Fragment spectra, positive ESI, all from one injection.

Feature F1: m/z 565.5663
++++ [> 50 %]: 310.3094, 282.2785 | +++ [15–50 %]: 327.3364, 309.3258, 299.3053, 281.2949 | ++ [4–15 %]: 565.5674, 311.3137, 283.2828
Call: Ion C36H73N2O2+, likely [M+H]+ of C36H72N2O2; structure open. Likely class: Fatty Acyls. (p = 0.99). It comes off at 224 s.
Peak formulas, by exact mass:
- 281.2949 C18H37N2+
- 282.2785 C18H36NO+
- 299.3053 C18H39N2O+
- 309.3258 C20H41N2+
- 310.3094 C20H40NO+
- 327.3364 C20H43N2O+
- 565.5674 C36H73N2O2+ (precursor)
Structure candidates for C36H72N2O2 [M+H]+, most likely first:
- N-[2-(hexadecanoylamino)ethyl]octadecanamide, CCCCCCCCCCCCCCCCCC(=O)NCCNC(=O)CCCCCCCCCCCCCCC: 0.56
- other: 0.44

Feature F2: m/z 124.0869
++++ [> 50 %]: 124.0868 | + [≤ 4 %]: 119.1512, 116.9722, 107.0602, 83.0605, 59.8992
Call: The ion is C6H10N3+. (p = 1.00). It comes off at 290 s.
Peak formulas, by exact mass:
- 83.0605 C4H7N2+ loss of C2H3N
- 107.0602 C6H7N2+ loss of NH3
- 124.0868 C6H10N3+ (precursor)

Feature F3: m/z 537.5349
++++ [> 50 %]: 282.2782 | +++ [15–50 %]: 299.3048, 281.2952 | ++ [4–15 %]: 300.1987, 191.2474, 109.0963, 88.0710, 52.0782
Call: Ion C34H69N2O2+, likely [M+H]+ of C34H68N2O2; structure open. Likely class: Fatty Acyls. (p = 0.97). It comes off at 304 s.
Peak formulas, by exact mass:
- 281.2952 C18H37N2+
- 282.2782 C18H36NO+
- 299.3048 C18H39N2O+
Structure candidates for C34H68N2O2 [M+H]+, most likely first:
- N-[2-(hexadecanoylamino)ethyl]hexadecanamide, CCCCCCCCCCCCCCCC(=O)NCCNC(=O)CCCCCCCCCCCCCCC: 0.56
- 2-hexyl-N-[2-(2-hexyldecanoylamino)ethyl]decanamide, CCCCCCCCC(CCCCCC)C(=O)NCCNC(=O)C(CCCCCC)CCCCCCCC: 0.04
- other: 0.40

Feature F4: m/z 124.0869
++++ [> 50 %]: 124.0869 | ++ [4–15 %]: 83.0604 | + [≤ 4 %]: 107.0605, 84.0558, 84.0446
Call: The ion is C6H10N3+. (p = 1.00). It comes off at 320 s.
Peak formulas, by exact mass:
- 83.0604 C4H7N2+ loss of C2H3N
- 84.0558 C3H6N3+ loss of C3H4
- 107.0605 C6H7N2+ loss of NH3
- 124.0869 C6H10N3+ (precursor)

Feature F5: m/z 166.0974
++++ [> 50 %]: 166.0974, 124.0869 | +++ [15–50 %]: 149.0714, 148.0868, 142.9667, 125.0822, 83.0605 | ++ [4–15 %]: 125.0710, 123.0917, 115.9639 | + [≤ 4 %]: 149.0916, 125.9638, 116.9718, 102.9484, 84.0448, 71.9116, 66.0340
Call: Ion C8H12N3O+, likely [M+H]+ of C8H11N3O; structure open. (p = 0.79). It comes off at 345 s.
Peak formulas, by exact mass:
- 83.0605 C4H7N2+ loss of C4H5NO
- 123.0917 C7H11N2+ loss of HNCO
- 124.0869 C6H10N3+ loss of C2H2O
- 125.0710 C6H9N2O+ loss of C2H3N
- 148.0868 C8H10N3+ loss of H2O
- 149.0714 C8H9N2O+ loss of NH3
- 166.0974 C8H12N3O+ (precursor)

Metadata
Instrument: Q Exactive
Method: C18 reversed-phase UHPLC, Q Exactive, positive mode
Run type: blank
Data set: SEED - Rat Cecum
